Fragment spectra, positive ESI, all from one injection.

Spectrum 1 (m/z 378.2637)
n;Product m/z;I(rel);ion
1;378.2627;1000;C22H36NO4+ (precursor)
2;74.0970;635;C4H12N+
3;149.0961;266;C10H13O+
4;60.0451;164;C2H6NO+
5;107.0858;138;C8H11+
6;301.2144;128;
7;283.2054;126;C20H27O+ loss of C2H9NO3
8;121.1012;126;
9;157.0498;110;C7H9O4+
10;95.0859;95;C7H11+
11;81.0705;91;C6H9+
12;145.1012;90;
13;147.1169;86;
14;131.0855;85;
15;159.1169;85;
16;173.1328;75;C13H17+
17;109.1013;74;C8H13+
18;133.1011;72;
Call: Composition C22H36NO4+; not identified further. Estimated probability 1.00. tR 4.0 min.

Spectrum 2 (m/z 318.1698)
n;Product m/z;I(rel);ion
1;107.0858;1000;C8H11+
2;167.1066;749;C10H15O2+ loss of C8H9NO2
3;318.1706;358;C18H24NO4+ (precursor)
4;212.1433;202;C15H18N+ loss of C3H6O4
5;149.0961;199;C10H13O+ loss of C8H11NO3
6;121.1014;193;
7;85.0653;163;C5H9O+
8;272.1644;130;C17H22NO2+ loss of CH2O2
9;215.1431;111;C15H19O+ loss of C3H5NO3
10;290.1753;110;C17H24NO3+ loss of CO
11;278.1749;108;
12;276.1598;107;C16H22NO3+ loss of C2H2O
13;93.0704;98;C7H9+
14;145.0648;93;C10H9O+ loss of C8H15NO3
15;74.0970;92;C4H12N+
16;243.1381;82;C16H19O2+ loss of C2H5NO2
17;109.1015;74;C8H13+
18;95.0858;72;C7H11+
Call: Composition C18H24NO4+; not identified further. Estimated probability 0.98. tR 4.0 min.

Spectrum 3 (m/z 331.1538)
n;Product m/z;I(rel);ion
1;163.0389;1000;C9H7O3+ loss of C10H16O2
2;107.0858;214;C8H11+
3;187.0752;200;C12H11O2+ loss of C7H12O3
4;267.1361;176;
5;253.1222;176;C17H17O2+ loss of C2H6O3
6;243.1376;134;C16H19O2+ loss of C3H4O3
7;225.1274;126;C16H17O+ loss of C3H6O4
8;164.0423;115;
9;285.1830;111;
10;105.0701;97;C8H9+
11;74.0970;94;
12;199.1476;88;C15H19+ loss of C4H4O5
13;149.0596;84;C9H9O2+ loss of C10H14O3
14;147.0804;81;C10H11O+ loss of C9H12O4
15;163.0738;80;
16;285.1465;78;
17;267.1725;76;
18;121.1013;75;
Call: Composition C19H23O5+; not identified further. Estimated probability 1.00. tR 4.1 min.

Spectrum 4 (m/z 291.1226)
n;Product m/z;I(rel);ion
1;291.1226;1000;C16H19O5+ (precursor)
2;189.0546;325;C11H9O3+ loss of C5H10O2
3;101.0601;62;C5H9O2+ loss of C11H10O3
4;199.1119;58;C14H15O+ loss of C2H4O4
5;107.0858;47;C8H11+ loss of C8H8O5
6;190.0581;47;
7;175.1118;46;C12H15O+ loss of C4H4O4
8;153.0911;46;C9H13O2+ loss of C7H6O3
9;245.1172;39;C15H17O3+ loss of CH2O2
10;121.1013;36;
11;74.0970;34;
12;217.1226;33;C14H17O2+ loss of C2H2O3
13;227.1064;33;C15H15O2+ loss of CH2O2 + H2O
14;163.0388;31;C9H7O3+ loss of C7H12O2
15;81.0705;30;C6H9+
16;93.0703;29;C7H9+ loss of C9H10O5
17;159.1170;27;
18;171.1171;26;C13H15+ loss of C3H4O5
Call: Composition C16H19O5+; not identified further. Estimated probability 0.99. tR 4.1 min.

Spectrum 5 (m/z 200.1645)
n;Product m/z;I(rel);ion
1;182.1539;1000;C11H20NO+ loss of H2O
2;200.1645;229;C11H22NO2+ (precursor)
3;56.0502;218;C3H6N+ loss of C8H16O2
4;81.0704;167;C6H9+ loss of C5H13NO2
5;183.1572;132;
6;95.0859;114;C7H11+ loss of C4H11NO2
7;67.0549;95;C5H7+ loss of C6H15NO2
8;69.0705;91;C5H9+ loss of C6H13NO2
9;119.0856;65;C9H11+ loss of C2H11NO2
10;84.0813;63;C5H10N+ loss of C6H12O2
11;70.0657;63;C4H8N+ loss of C7H14O2
12;135.1168;49;C10H15+ loss of CH7NO2
13;147.1168;49;
14;105.0701;45;C8H9+ loss of C3H13NO2
15;55.0549;38;
16;83.0860;33;
17;91.0547;32;
18;93.0703;31;
Call: Composition C11H22NO2+; not identified further. Estimated probability 1.00. tR 4.1 min.

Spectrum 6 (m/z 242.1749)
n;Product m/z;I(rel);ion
1;182.1539;1000;C11H20NO+ loss of C2H4O2
2;200.1644;262;C11H22NO2+ loss of C2H2O
3;224.1644;138;C13H22NO2+ loss of H2O
4;183.1572;134;
5;81.0704;91;C6H9+ loss of C7H15NO3
6;56.0502;84;C3H6N+ loss of C10H18O3
7;95.0859;58;C7H11+ loss of C6H13NO3
8;67.0549;43;C5H7+ loss of C8H17NO3
9;147.1168;39;
10;201.1676;36;
11;69.0705;35;
12;84.0812;33;
13;70.0658;32;
14;227.1066;31;
15;225.1675;26;
16;135.1168;26;
17;154.1589;24;
18;105.0702;23;
Call: Composition C13H24NO3+; not identified further. Estimated probability 1.00. tR 4.1 min.

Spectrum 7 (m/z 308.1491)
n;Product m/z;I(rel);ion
1;291.1225;1000;C16H19O5+ loss of NH3
2;292.1260;185;
3;189.0545;110;C11H9O3+ loss of C5H13NO2
4;60.0451;94;
5;74.0971;75;
6;249.1478;64;
7;175.1118;63;C12H15O+ loss of C4H7NO4
8;101.0601;47;C5H9O2+
9;59.0498;43;C3H7O+
10;245.1171;38;
11;203.1433;37;
12;107.0858;36;
13;291.1512;36;
14;81.0339;35;
15;70.0657;34;
16;95.0496;34;
17;81.0704;31;
18;217.1224;31;
Call: Composition C16H22NO5+; not identified further. Estimated probability 1.00. tR 4.1 min.

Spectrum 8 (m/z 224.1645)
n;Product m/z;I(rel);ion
1;182.1538;1000;C11H20NO+ loss of C2H2O
2;81.0704;217;C6H9+ loss of C7H13NO2
3;224.1643;206;C13H22NO2+ (precursor)
4;56.0502;196;C3H6N+ loss of C10H16O2
5;183.1572;131;
6;95.0859;127;C7H11+ loss of C6H11NO2
7;67.0549;109;C5H7+ loss of C8H15NO2
8;69.0705;100;C5H9+ loss of C8H13NO2
9;123.0806;91;C8H11O+ loss of C5H11NO
10;82.0656;81;C5H8N+ loss of C8H14O2
11;121.1013;76;
12;147.1167;67;
13;93.0703;66;C7H9+ loss of C6H13NO2
14;71.0497;65;C4H7O+ loss of C9H15NO
15;119.0857;65;C9H11+ loss of C4H11NO2
16;110.0968;64;C7H12N+ loss of C6H10O2
17;105.0701;58;C8H9+ loss of C5H13NO2
18;206.1537;57;C13H20NO+ loss of H2O
Call: Composition C13H22NO2+; not identified further. Estimated probability 1.00. tR 4.1 min.

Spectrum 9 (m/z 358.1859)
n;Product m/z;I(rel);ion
1;74.0970;1000;
2;231.1378;868;C15H19O2+ loss of C2H9NO5
3;120.0558;437;
4;323.1487;334;C17H23O6+ loss of H2O + NH3
5;217.1220;246;C14H17O2+ loss of C3H11NO5
6;271.2055;245;
7;259.1326;228;C16H19O3+ loss of CH9NO4
8;213.1275;179;C15H17O+ loss of C2H11NO6
9;204.1133;168;
10;203.1425;152;C14H19O+ loss of C3H9NO6
11;171.1167;151;C13H15+ loss of C4H13NO7
12;277.1436;148;C16H21O4+ loss of CH7NO3
13;232.1411;146;
14;184.1694;146;C11H22NO+ loss of C6H6O6
15;185.1323;143;C14H17+ loss of C3H11NO7
16;299.1989;131;
17;261.1481;126;C16H21O3+ loss of CH7NO4
18;95.0859;114;C7H11+
Call: Composition C17H28NO7+; not identified further. Estimated probability 0.98. tR 4.1 min.

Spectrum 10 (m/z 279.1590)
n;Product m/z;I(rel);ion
1;261.1484;1000;C16H21O3+ loss of H2O
2;233.1535;725;C15H21O2+ loss of CH2O2
3;215.1431;715;C15H19O+ loss of CH2O2 + H2O
4;123.1170;628;C9H15+ loss of C7H8O4
5;95.0860;505;C7H11+ loss of C9H12O4
6;279.1570;403;C16H23O4+ (precursor)
7;107.0858;354;C8H11+ loss of C8H12O4
8;81.0705;337;C6H9+ loss of C10H14O4
9;197.1326;311;C15H17+ loss of CH6O4
10;173.1327;302;C13H17+ loss of C3H6O4
11;111.0443;293;C6H7O2+ loss of C10H16O2
12;121.1014;274;
13;145.1011;241;
14;105.0701;231;C8H9+ loss of C8H14O4
15;123.0806;217;C8H11O+ loss of C8H12O3
16;159.1167;215;
17;262.1520;213;
18;93.0704;210;C7H9+ loss of C9H14O4
Call: Likely formula C16H22O4 ([M+H]+, ion C16H23O4+). Estimated probability 0.97. tR 4.1 min.

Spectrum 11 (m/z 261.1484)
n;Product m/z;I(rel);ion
1;261.1483;1000;C16H21O3+ (precursor)
2;215.1429;963;C15H19O+ loss of CH2O2
3;173.1324;379;C13H17+ loss of C3H4O3
4;197.1324;278;C15H17+ loss of CH2O2 + H2O
5;159.0803;244;C11H11O+ loss of C5H10O2
6;217.1225;234;C14H17O2+ loss of C2H4O
7;123.0805;211;C8H11O+ loss of C8H10O2
8;200.1193;199;C14H16O+•
9;145.1011;197;
10;159.1167;194;
11;105.0702;192;C8H9+ loss of C8H12O3
12;119.0857;188;C9H11+ loss of C7H10O3
13;216.1465;185;
14;171.1167;180;C13H15+ loss of C3H6O3
15;121.1013;179;
16;107.0857;169;C8H11+ loss of C8H10O3
17;81.0704;162;C6H9+ loss of C10H12O3
18;131.0857;159;
Call: Composition C16H21O3+; not identified further. Estimated probability 1.00. tR 4.1 min.

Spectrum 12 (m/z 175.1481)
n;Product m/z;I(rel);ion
1;175.1480;1000;C13H19+ (precursor)
2;119.0857;893;C9H11+ loss of C4H8
3;105.0701;628;C8H9+ loss of C5H10
4;81.0704;607;C6H9+ loss of C7H10
5;133.1012;564;
6;107.0858;357;C8H11+ loss of C5H8
7;95.0859;330;C7H11+ loss of C6H8
8;93.0703;319;C7H9+ loss of C6H10
9;159.0804;250;
10;133.0648;243;
11;131.0855;242;
12;91.0547;240;C7H7+ loss of C6H12
13;159.1167;237;
14;147.1167;223;
15;121.0649;202;
16;148.0968;195;
17;121.1014;149;
18;104.0708;133;
Call: Composition C13H19+; not identified further. Estimated probability 1.00. tR 4.2 min.

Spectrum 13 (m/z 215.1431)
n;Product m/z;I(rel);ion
1;215.1425;1000;C15H19O+ (precursor)
2;147.0805;775;C10H11O+ loss of C5H8
3;159.0805;702;C11H11O+ loss of C4H8
4;161.0961;626;C11H13O+ loss of C4H6
5;171.1168;586;C13H15+ loss of C2H4O
6;159.1168;536;
7;157.1012;513;C12H13+ loss of C3H6O
8;135.0805;487;C9H11O+ loss of C6H8
9;131.0856;425;
10;173.0960;374;C12H13O+ loss of C3H6
11;145.1011;355;
12;173.1324;346;C13H17+ loss of C2H2O
13;105.0702;345;C8H9+ loss of C7H10O
14;121.0649;328;C8H9O+ loss of C7H10
15;143.0855;322;C11H11+ loss of C4H8O
16;175.1118;316;C12H15O+ loss of C3H4
17;119.0858;256;C9H11+ loss of C6H8O
18;197.1329;239;C15H17+ loss of H2O
Call: Composition C15H19O+; not identified further. Estimated probability 1.00. tR 4.2 min.

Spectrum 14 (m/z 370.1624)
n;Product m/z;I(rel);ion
1;74.0970;1000;C4H12N+
2;370.1617;599;C19H25NNaO5+ (precursor)
3;313.1796;109;
4;57.0706;94;C4H9+
5;147.0805;65;C10H11O+
6;315.1548;63;
7;93.0701;55;C7H9+
8;334.2093;52;
9;91.0583;52;
10;73.0475;51;
11;311.1635;51;
12;107.0860;51;C8H11+
13;159.1170;51;
14;314.1756;49;
15;81.0706;47;C6H9+
16;95.0860;47;C7H11+
17;121.1013;47;
18;75.1003;45;
Call: Composition C19H25NNaO5+; not identified further. This ion alone may not settle the call. Estimated probability 0.91. tR 4.2 min.

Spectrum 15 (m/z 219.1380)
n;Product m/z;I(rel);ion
1;159.1168;1000;
2;219.1380;549;C14H19O2+ (precursor)
3;157.1013;280;C12H13+ loss of C2H6O2
4;173.1325;251;C13H17+ loss of CH2O2
5;105.0702;212;C8H9+ loss of C6H10O2
6;201.1275;189;C14H17O+ loss of H2O
7;119.0857;163;C9H11+ loss of C5H8O2
8;93.0703;160;C7H9+ loss of C7H10O2
9;121.1013;151;
10;81.0704;149;C6H9+ loss of C8H10O2
11;183.1167;143;C14H15+ loss of 2 H2O
12;131.0857;142;
13;160.1205;140;
14;163.0754;135;C10H11O2+ loss of C4H8
15;145.1013;133;
16;117.0701;110;C9H9+ loss of C5H10O2
17;161.0961;100;C11H13O+ loss of C3H6O
18;133.1013;98;
Call: Composition C14H19O2+; not identified further. Estimated probability 1.00. tR 4.2 min.

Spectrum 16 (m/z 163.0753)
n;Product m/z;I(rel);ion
1;145.0648;1000;C10H9O+ loss of H2O
2;163.0754;495;C10H11O2+ (precursor)
3;117.0701;233;C9H9+ loss of CH2O2
4;139.9822;118;
5;146.0683;117;
6;119.0857;83;C9H11+ loss of CO2
7;107.0858;82;C8H11+ loss of C2O2
8;80.9456;49;
9;91.0547;46;C7H7+ loss of C3H4O2
10;116.9665;42;
11;115.0545;42;C9H7+ loss of CH4O2
12;135.0806;40;C9H11O+ loss of CO
13;93.0704;40;
14;105.0702;37;
15;121.1013;35;
16;95.0495;31;
17;81.0704;29;
18;147.0812;27;
Call: Composition C10H11O2+; not identified further. Estimated probability 1.00. tR 4.2 min.

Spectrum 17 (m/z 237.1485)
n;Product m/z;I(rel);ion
1;121.1013;1000;
2;159.1168;784;
3;219.1381;601;C14H19O2+ loss of H2O
4;93.0703;365;C7H9+ loss of C7H12O3
5;157.1011;316;C12H13+ loss of C2H8O3
6;201.1273;277;C14H17O+ loss of 2 H2O
7;183.1169;248;C14H15+ loss of 3 H2O
8;119.0857;218;C9H11+ loss of C5H10O3
9;173.1324;204;C13H17+ loss of CH2O2 + H2O
10;105.0702;190;C8H9+ loss of C6H12O3
11;111.0444;189;C6H7O2+ loss of C8H14O
12;81.0704;182;C6H9+ loss of C8H12O3
13;95.0859;141;C7H11+ loss of C7H10O3
14;133.1011;137;
15;160.1204;121;
16;107.0858;113;C8H11+ loss of C6H10O3
17;122.1048;109;
18;109.1015;108;C8H13+ loss of C6H8O3
Call: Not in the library, but it fragments like 7-methylidene-10-oxo-4-propan-2-ylundec-5-enoic acid (C=C(C=CC(CCC(=O)O)C(C)C)CCC(C)=O) offset by -16.0313 = -CH4. Formula C14H20O3, [M+H]+. Treat the relationship as a lead only. tR 4.3 min.

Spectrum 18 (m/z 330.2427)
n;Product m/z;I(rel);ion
1;330.2426;1000;C21H32NO2+ (precursor)
2;288.2319;738;C19H30NO+ loss of C2H2O
3;133.1012;595;
4;74.0970;588;C4H12N+
5;147.1168;349;
6;271.2045;304;
7;107.0859;270;C8H11+
8;95.0860;191;C7H11+
9;121.1012;185;
10;289.2365;174;
11;105.0702;172;C8H9+
12;253.1948;169;C19H25+ loss of C2H7NO2
13;159.1167;169;
14;109.1015;168;C8H13+
15;93.0703;165;C7H9+
16;119.0857;155;C9H11+
17;199.1483;152;C15H19+ loss of C6H13NO2
18;211.1481;151;C16H19+ loss of C5H13NO2
Call: Composition C21H32NO2+; not identified further. Estimated probability 0.98. tR 4.3 min.

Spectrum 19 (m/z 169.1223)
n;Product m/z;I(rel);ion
1;123.1169;1000;C9H15+ loss of CH2O2
2;81.0704;222;C6H9+ loss of C4H8O2
3;124.1203;109;
4;109.1014;85;C8H13+ loss of C2H4O2
5;67.0549;67;C5H7+ loss of C5H10O2
6;89.0714;66;
7;95.0860;58;C7H11+ loss of C3H6O2
8;72.0450;51;
9;57.0342;41;C3H5O+ loss of C7H12O
10;169.1224;41;C10H17O2+ (precursor)
11;143.0856;31;
12;57.0706;30;
13;83.0861;28;
14;69.0705;27;
15;148.9771;26;
16;156.0934;24;
17;109.0649;24;
Call: Likely formula C10H16O2 ([M+H]+, ion C10H17O2+). Estimated probability 0.96. tR 4.3 min.
Chance of each structure for C10H16O2 [M+H]+: Geranic acid, CC(C)=CCCC(C)=CC(=O)O: 37%; CC1COC(=O)C2C(C)CCC12: 11%; Chrysanthemic acid, CC(C)=CC1C(C(=O)O)C1(C)C: 8%; 2-tert-butyl-4-methyl-2,3-dihydropyran-6-one, CC1=CC(=O)OC(C(C)(C)C)C1: 4%; 6,6-dimethyl-3-propan-2-ylideneoxan-2-one, CC(C)=C1CCC(C)(C)OC1=O: 3%; other: 37%

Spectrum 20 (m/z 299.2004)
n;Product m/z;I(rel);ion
1;155.0855;1000;C12H11+ loss of C8H16O2
2;211.1480;992;C16H19+ loss of C4H8O2
3;74.0970;637;
4;253.1950;592;C19H25+ loss of CH2O2
5;197.1325;469;C15H17+ loss of C5H10O2
6;299.2005;386;C20H27O2+ (precursor)
7;133.1011;368;
8;145.1010;335;
9;183.1168;296;C14H15+ loss of C6H12O2
10;107.0859;268;C8H11+ loss of C12H16O2
11;95.0860;268;C7H11+
12;81.0704;249;C6H9+
13;69.0705;244;C5H9+
14;131.0856;240;
15;159.1171;218;
16;141.0699;216;C11H9+ loss of C9H18O2
17;109.1015;205;C8H13+ loss of C12H14O2
18;169.1011;195;C13H13+ loss of C7H14O2
Call: Composition C20H27O2+; not identified further. Estimated probability 1.00. tR 4.3 min.

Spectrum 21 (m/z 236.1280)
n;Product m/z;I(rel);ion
1;176.1069;1000;C11H14NO+ loss of C2H4O2
2;218.1175;725;C13H16NO2+ loss of H2O
3;236.1286;536;C13H18NO3+ (precursor)
4;204.1021;313;C12H14NO2+ loss of CH4O
5;107.0859;181;C8H11+ loss of C5H7NO3
6;159.1168;179;
7;95.0860;170;C7H11+ loss of C6H7NO3
8;121.1013;167;
9;81.0704;149;C6H9+ loss of C7H9NO3
10;93.0703;145;C7H9+ loss of C6H9NO3
11;222.1122;143;C12H16NO3+ loss of CH2
12;179.1066;140;C11H15O2+ loss of C2H3NO
13;119.0858;137;C9H11+ loss of C4H7NO3
14;161.1326;136;C12H17+ loss of CHNO3
15;105.0701;131;C8H9+ loss of C5H9NO3
16;133.1012;129;
17;177.1101;125;
18;177.1273;114;C12H17O+ loss of CHNO2
Call: Composition C13H18NO3+; not identified further. Estimated probability 0.98. tR 4.3 min.

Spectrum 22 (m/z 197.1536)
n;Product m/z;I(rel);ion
1;57.0706;1000;C4H9+ loss of C8H12O2
2;97.0652;353;C6H9O+ loss of C6H12O
3;107.0858;320;C8H11+ loss of C4H10O2
4;95.0859;316;C7H11+ loss of C5H10O2
5;81.0704;307;C6H9+ loss of C6H12O2
6;85.0653;238;C5H9O+ loss of C7H12O
7;74.0970;202;
8;109.1014;170;C8H13+ loss of C4H8O2
9;125.0961;135;C8H13O+ loss of C4H8O
10;69.0705;132;C5H9+ loss of C7H12O2
11;197.1532;128;C12H21O2+ (precursor)
12;137.0961;121;C9H13O+ loss of C3H8O
13;179.1429;119;C12H19O+ loss of H2O
14;67.0549;112;C5H7+ loss of C7H14O2
15;121.1014;107;
16;93.0703;107;C7H9+ loss of C5H12O2
17;55.0550;89;C4H7+ loss of C8H14O2
18;127.0754;83;C7H11O2+ loss of C5H10
Call: Composition C12H21O2+; not identified further. Estimated probability 1.00. tR 4.3 min.

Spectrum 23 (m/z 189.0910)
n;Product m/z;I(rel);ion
1;189.0910;1000;C12H13O2+ (precursor)
2;171.0803;611;C12H11O+ loss of H2O
3;59.0498;477;C3H7O+ loss of C9H6O
4;147.0804;207;C10H11O+ loss of C2H2O
5;145.1012;179;
6;105.0701;164;C8H9+ loss of C4H4O2
7;133.1011;154;
8;167.9770;152;
9;119.0856;151;C9H11+ loss of C3H2O2
10;135.0805;130;C9H11O+ loss of C3H2O
11;57.0706;107;C4H9+ loss of C8H4O2
12;139.9821;104;
13;107.0858;102;C8H11+ loss of C4H2O2
14;147.1167;93;
15;131.0856;92;
16;172.0835;87;
17;161.0959;81;C11H13O+ loss of CO
18;93.0703;76;C7H9+ loss of C5H4O2
Call: Composition C12H13O2+; not identified further. Estimated probability 0.99. tR 4.4 min.

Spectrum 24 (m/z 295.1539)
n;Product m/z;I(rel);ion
1;231.1379;1000;C15H19O2+ loss of CH2O2 + H2O
2;295.1531;406;C16H23O5+ (precursor)
3;277.1434;391;C16H21O4+ loss of H2O
4;161.1325;328;C12H17+ loss of C4H6O5
5;159.1169;298;
6;74.0971;290;
7;185.1324;280;C14H17+ loss of C2H6O5
8;105.0702;268;C8H9+ loss of C8H14O5
9;203.1431;258;C14H19O+ loss of C2H4O4
10;233.1167;246;C14H17O3+ loss of C2H6O2
11;171.1169;216;C13H15+ loss of C3H8O5
12;205.1222;213;C13H17O2+ loss of C3H6O3
13;145.1012;210;
14;217.1225;203;C14H17O2+ loss of C2H6O3
15;95.0860;193;C7H11+
16;232.1412;185;
17;249.1470;184;
18;81.0704;167;C6H9+
Call: Likely formula C16H22O5 ([M+H]+, ion C16H23O5+). Estimated probability 0.93. tR 4.4 min.

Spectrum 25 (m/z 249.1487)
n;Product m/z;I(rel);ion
1;249.1476;1000;C15H21O3+ (precursor)
2;165.0548;399;C9H9O3+ loss of C6H12
3;123.1170;370;C9H15+ loss of C6H6O3
4;231.1377;309;C15H19O2+ loss of H2O
5;203.1430;305;C14H19O+ loss of CH2O2
6;107.0858;300;C8H11+ loss of C7H10O3
7;81.0704;300;C6H9+ loss of C9H12O3
8;95.0860;288;C7H11+ loss of C8H10O3
9;121.1014;277;
10;189.1273;277;C13H17O+ loss of C2H4O2
11;105.0702;262;C8H9+ loss of C7H12O3
12;145.1013;253;
13;119.0857;241;C9H11+ loss of C6H10O3
14;133.1012;238;
15;233.1531;238;
16;210.1851;234;
17;161.1325;227;C12H17+ loss of C3H4O3
18;93.0703;223;C7H9+ loss of C8H12O3
Call: Composition C15H21O3+; not identified further. Estimated probability 1.00. May be an in-source fragment of scan 24. tR 4.4 min.

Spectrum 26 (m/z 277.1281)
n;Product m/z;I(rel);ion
1;157.0494;1000;C7H9O4+ loss of C5H12O3
2;133.0495;245;C5H9O4+ loss of C7H12O3
3;115.0391;133;C5H7O3+ loss of C7H14O4
4;129.0182;119;C5H5O4+ loss of C7H16O3
5;158.0528;94;
6;231.1377;94;
7;105.0185;81;C3H5O4+ loss of C9H16O3
8;139.0025;70;
9;233.1534;56;
10;121.1013;40;
11;185.1323;38;
12;171.1167;37;
13;203.1428;37;
14;105.0701;35;
15;213.1273;35;
16;215.1429;32;
17;173.1325;32;
18;157.0151;31;
Call: Triethyl citrate, CCOC(=O)CC(O)(CC(=O)OCC)C(=O)OCC or a close isomer (C12H20O7, [M+H]+). Estimated probability 0.92. tR 4.5 min.
Chance of each structure for C12H20O7 [M+H]+: Triethyl citrate, CCOC(=O)CC(O)(CC(=O)OCC)C(=O)OCC: 47%; 2,5-diethoxy-3-ethoxycarbonyl-5-oxopentanoic acid, CCOC(=O)CC(C(=O)OCC)C(OCC)C(=O)O: 5%; CCOC(=O)C1OC(C)(OCC)OC1C(=O)OCC: 3%; other: 45%

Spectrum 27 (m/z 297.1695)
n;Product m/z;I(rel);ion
1;233.1535;1000;C15H21O2+ loss of CH2O2 + H2O
2;121.1014;319;
3;145.1012;234;
4;197.1324;231;C15H17+ loss of CH8O5
5;215.1431;224;C15H19O+ loss of CH6O4
6;211.1481;202;
7;253.1948;200;
8;234.1569;198;
9;74.0970;195;
10;155.0855;187;C12H11+ loss of C4H14O5
11;253.1587;182;
12;107.0858;135;C8H11+ loss of C8H14O5
13;119.0857;126;C9H11+ loss of C7H14O5
14;105.0702;123;C8H9+ loss of C8H16O5
15;173.1325;119;C13H17+ loss of C3H8O5
16;133.1012;110;
17;95.0859;104;C7H11+
18;81.0704;99;C6H9+
Call: Likely formula C16H24O5 ([M+H]+, ion C16H25O5+). Estimated probability 0.87. tR 4.5 min.

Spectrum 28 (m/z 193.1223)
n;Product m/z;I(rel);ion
1;147.1167;1000;
2;193.1222;596;C12H17O2+ (precursor)
3;107.0858;572;C8H11+ loss of C4H6O2
4;165.1273;549;C11H17O+ loss of CO
5;81.0704;541;C6H9+ loss of C6H8O2
6;133.1012;502;
7;151.1117;500;C10H15O+ loss of C2H2O
8;85.0653;407;C5H9O+ loss of C7H8O
9;93.0703;403;C7H9+ loss of C5H8O2
10;105.0701;396;C8H9+ loss of C4H8O2
11;135.1168;362;C10H15+ loss of C2H2O2
12;121.1013;329;
13;119.0856;327;C9H11+ loss of C3H6O2
14;137.0961;293;C9H13O+ loss of C3H4O
15;109.0650;281;C7H9O+ loss of C5H8O
16;95.0859;264;C7H11+ loss of C5H6O2
17;175.1116;251;C12H15O+ loss of H2O
18;123.0805;242;C8H11O+ loss of C4H6O
Call: Composition C12H17O2+; not identified further. Estimated probability 1.00. tR 4.5 min.

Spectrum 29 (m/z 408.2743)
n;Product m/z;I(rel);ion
1;74.0970;1000;
2;408.2755;808;C23H38NO5+ (precursor)
3;149.0961;307;C10H13O+
4;271.2054;276;C19H27O+ loss of C4H11NO4
5;253.1948;161;
6;132.1020;141;
7;147.1168;134;
8;121.1013;130;
9;60.0451;110;
10;57.0706;107;C4H9+
11;313.2152;93;
12;243.2105;76;C18H27+ loss of C5H11NO5
13;331.2263;72;C21H31O3+ loss of C2H7NO2
14;95.0859;71;C7H11+
15;189.1278;69;C13H17O+
16;161.1322;68;C12H17+
17;171.1166;68;C13H15+
18;133.1009;67;
Call: Composition C23H38NO5+; not identified further. Estimated probability 0.99. tR 4.5 min.

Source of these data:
Source given for the study: environmental samples
Mass spectrometer: Q Exactive HF
Preparation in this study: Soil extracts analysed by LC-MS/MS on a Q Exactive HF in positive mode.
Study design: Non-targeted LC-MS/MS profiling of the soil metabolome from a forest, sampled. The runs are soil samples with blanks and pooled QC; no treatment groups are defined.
Setting: forest
Material: forest soil
Method: positive mode LC-MS/MS, Q Exactive HF
Study: Tuebingen Forest Soil Meta-Metabolome
